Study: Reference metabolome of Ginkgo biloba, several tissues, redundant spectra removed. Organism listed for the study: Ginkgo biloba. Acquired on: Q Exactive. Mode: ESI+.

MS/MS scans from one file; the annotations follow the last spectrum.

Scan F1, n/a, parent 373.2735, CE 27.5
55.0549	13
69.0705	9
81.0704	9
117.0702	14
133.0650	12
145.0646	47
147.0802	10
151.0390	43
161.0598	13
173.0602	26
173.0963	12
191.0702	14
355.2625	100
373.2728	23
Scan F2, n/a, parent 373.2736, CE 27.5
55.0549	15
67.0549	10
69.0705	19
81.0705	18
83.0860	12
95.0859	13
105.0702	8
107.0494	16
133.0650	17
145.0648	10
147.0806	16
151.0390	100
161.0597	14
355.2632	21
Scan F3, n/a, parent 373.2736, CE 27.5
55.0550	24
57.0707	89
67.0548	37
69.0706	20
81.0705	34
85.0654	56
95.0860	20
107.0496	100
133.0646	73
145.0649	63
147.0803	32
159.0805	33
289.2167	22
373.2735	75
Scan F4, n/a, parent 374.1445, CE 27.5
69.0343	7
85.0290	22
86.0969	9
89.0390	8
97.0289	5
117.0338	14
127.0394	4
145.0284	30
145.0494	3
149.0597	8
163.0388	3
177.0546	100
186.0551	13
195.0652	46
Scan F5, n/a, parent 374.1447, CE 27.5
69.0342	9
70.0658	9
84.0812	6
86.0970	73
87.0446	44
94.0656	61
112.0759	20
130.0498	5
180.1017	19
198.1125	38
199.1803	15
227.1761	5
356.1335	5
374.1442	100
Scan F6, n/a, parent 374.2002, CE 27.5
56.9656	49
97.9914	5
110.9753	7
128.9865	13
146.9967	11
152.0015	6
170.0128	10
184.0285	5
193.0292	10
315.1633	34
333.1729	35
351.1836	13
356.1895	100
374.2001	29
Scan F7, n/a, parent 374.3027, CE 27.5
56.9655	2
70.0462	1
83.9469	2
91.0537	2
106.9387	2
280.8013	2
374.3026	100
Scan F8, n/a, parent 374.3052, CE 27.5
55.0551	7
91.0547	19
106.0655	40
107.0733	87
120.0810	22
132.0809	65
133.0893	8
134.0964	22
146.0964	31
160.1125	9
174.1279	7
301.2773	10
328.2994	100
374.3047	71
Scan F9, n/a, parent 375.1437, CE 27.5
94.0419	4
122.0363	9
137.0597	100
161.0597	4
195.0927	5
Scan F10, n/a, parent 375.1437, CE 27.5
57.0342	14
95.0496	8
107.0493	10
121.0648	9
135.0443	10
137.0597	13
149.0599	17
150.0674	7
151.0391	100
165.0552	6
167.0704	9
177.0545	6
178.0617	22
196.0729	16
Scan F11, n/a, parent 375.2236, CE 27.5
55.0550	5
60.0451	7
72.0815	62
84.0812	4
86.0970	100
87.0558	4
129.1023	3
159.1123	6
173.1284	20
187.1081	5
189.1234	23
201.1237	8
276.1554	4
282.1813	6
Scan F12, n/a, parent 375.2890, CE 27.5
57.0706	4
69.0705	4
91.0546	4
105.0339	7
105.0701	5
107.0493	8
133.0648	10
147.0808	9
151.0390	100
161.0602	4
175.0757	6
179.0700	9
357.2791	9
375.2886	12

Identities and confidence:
F1 (373.2735): Likely formula C24H36O3 ([M+H]+, ion C24H37O3+).
Annotated peaks: m/z 373.2728 C24H37O3+ precursor; m/z 355.2625 C24H35O2+ (loss of H2O); m/z 191.0702 C11H11O3+; m/z 173.0963 C12H13O+; m/z 173.0602 C11H9O2+; m/z 161.0598 C10H9O2+; m/z 151.0390 C8H7O3+; m/z 147.0802 C10H11O+; m/z 145.0646 C10H9O+; m/z 133.0650 C9H9O+; m/z 117.0702 C9H9+; m/z 81.0704 C6H9+; m/z 69.0705 C5H9+; m/z 55.0549 C4H7+
Chance of each structure for C24H36O3 [M+H]+: Ginkgolic acid 17:2, CCCCCC=CCC=CCCCCCCCc1cccc(O)c1C(=O)O: 0.27; something else: 0.73
F2 (373.2736): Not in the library, but it fragments like Ginkgolic acid ii (CCCCCCC=CCCCCCCCCCc1cccc(O)c1C(=O)O) offset by -2.0157 = -H2. So [M+H]+ of C24H36O3. Reads as two fewer hydrogens (one more ring or double bond). The link is tentative.
Annotated peaks: m/z 355.2632 C24H35O2+ (loss of H2O); m/z 161.0597 C10H9O2+; m/z 151.0390 C8H7O3+; m/z 147.0806 C10H11O+; m/z 145.0648 C10H9O+; m/z 133.0650 C9H9O+; m/z 107.0494 C7H7O+; m/z 95.0859 C7H11+; m/z 83.0860 C6H11+; m/z 81.0705 C6H9+; m/z 69.0705 C5H9+; m/z 67.0549 C5H7+; m/z 55.0549 C4H7+
F3 (373.2736): The ion is C24H37O3+.
Annotated peaks: m/z 373.2735 C24H37O3+ precursor; m/z 289.2167 C19H29O2+ (loss of C5H8O); m/z 159.0805 C11H11O+; m/z 147.0803 C10H11O+; m/z 145.0649 C10H9O+; m/z 133.0646 C9H9O+; m/z 107.0496 C7H7O+; m/z 95.0860 C7H11+; m/z 85.0654 C5H9O+; m/z 81.0705 C6H9+; m/z 69.0706 C5H9+; m/z 67.0548 C5H7+; m/z 57.0707 C4H9+; m/z 55.0550 C4H7+
F4 (374.1445): The ion is C16H24NO9+. Likely class: Organooxygen compounds.
Annotated peaks: m/z 195.0652 C10H11O4+; m/z 186.0551 C11H8NO2+; m/z 177.0546 C10H9O3+; m/z 149.0597 C9H9O2+; m/z 145.0284 C9H5O2+; m/z 117.0338 C8H5O+; m/z 97.0289 C5H5O2+; m/z 89.0390 C7H5+; m/z 85.0290 C4H5O2+; m/z 69.0343 C4H5O+
F5 (374.1447): Best ion formula, uncertain: C16H24NO9+.
Annotated peaks: m/z 374.1442 C16H24NO9+ precursor; m/z 356.1335 C16H22NO8+ (loss of H2O); m/z 198.1125 C10H16NO3+; m/z 180.1017 C10H14NO2+; m/z 130.0498 C5H8NO3+; m/z 112.0759 C6H10NO+; m/z 94.0656 C6H8N+; m/z 87.0446 C4H7O2+; m/z 86.0970 C5H12N+; m/z 84.0812 C5H10N+; m/z 70.0658 C4H8N+; m/z 69.0342 C4H5O+
F6 (374.2002): No annotation.
F7 (374.3027): Unassigned.
F8 (374.3052): Likely formula C24H39NO2 ([M+H]+, ion C24H40NO2+). Likely class: Carboxylic acids and derivatives.
Annotated peaks: m/z 374.3047 C24H40NO2+ precursor; m/z 328.2994 C23H38N+ (loss of CH2O2); m/z 174.1279 C12H16N+; m/z 160.1125 C11H14N+; m/z 146.0964 C10H12N+; m/z 134.0964 C9H12N+; m/z 132.0809 C9H10N+; m/z 120.0810 C8H10N+; m/z 107.0733 C7H9N+•; m/z 106.0655 C7H8N+; m/z 91.0547 C7H7+; m/z 55.0551 C4H7+
F9 (375.1437): The ion is C20H23O7+.
Annotated peaks: m/z 161.0597 C10H9O2+; m/z 137.0597 C8H9O2+
Chance of each structure for C20H22O7 [M+H]+: Nortrachelogenin, COc1cc(CC2COC(=O)C2(O)Cc2ccc(O)c(OC)c2)ccc1O: 0.06; COc1cc(C2OCC3(OC3c3ccc(O)c(OC)c3)C2CO)ccc1O: 0.04; something else: 0.90
F10 (375.1437): Likely formula C20H22O7 ([M+H]+, ion C20H23O7+).
Annotated peaks: m/z 196.0729 C10H12O4+•; m/z 178.0617 C10H10O3+•; m/z 177.0545 C10H9O3+; m/z 167.0704 C9H11O3+; m/z 165.0552 C9H9O3+; m/z 151.0391 C8H7O3+; m/z 149.0599 C9H9O2+; m/z 137.0597 C8H9O2+; m/z 135.0443 C8H7O2+; m/z 121.0648 C8H9O+; m/z 107.0493 C7H7O+; m/z 95.0496 C6H7O+; m/z 57.0342 C3H5O+
F11 (375.2236): Likely formula C16H30N4O6 ([M+H]+, ion C16H31N4O6+). Likely class: Polypeptides.
Annotated peaks: m/z 282.1813 C14H24N3O3+ (loss of C2H7NO3); m/z 276.1554 C11H22N3O5+ (loss of C5H9NO); m/z 201.1237 C9H17N2O3+; m/z 189.1234 C8H17N2O3+; m/z 187.1081 C8H15N2O3+; m/z 173.1284 C8H17N2O2+; m/z 159.1123 C7H15N2O2+; m/z 87.0558 C3H7N2O+; m/z 86.0970 C5H12N+; m/z 72.0815 C4H10N+; m/z 60.0451 C2H6NO+; m/z 55.0550 C4H7+
F12 (375.2890): The ion is C24H39O3+. Likely class: Benzene and substituted derivatives.
Annotated peaks: m/z 375.2886 C24H39O3+ precursor; m/z 357.2791 C24H37O2+ (loss of H2O); m/z 179.0700 C10H11O3+; m/z 175.0757 C11H11O2+; m/z 151.0390 C8H7O3+; m/z 147.0808 C10H11O+; m/z 133.0648 C9H9O+; m/z 107.0493 C7H7O+; m/z 105.0701 C8H9+; m/z 105.0339 C7H5O+; m/z 91.0546 C7H7+; m/z 69.0705 C5H9+
Chance of each structure for C24H38O3 [M+H]+: 6-((Z)-pentadec-8-en-1-yl)salicylic acid, CCCCCCCCC=CCCCCCCCc1cccc(O)c1C(=O)O: 0.27; something else: 0.73
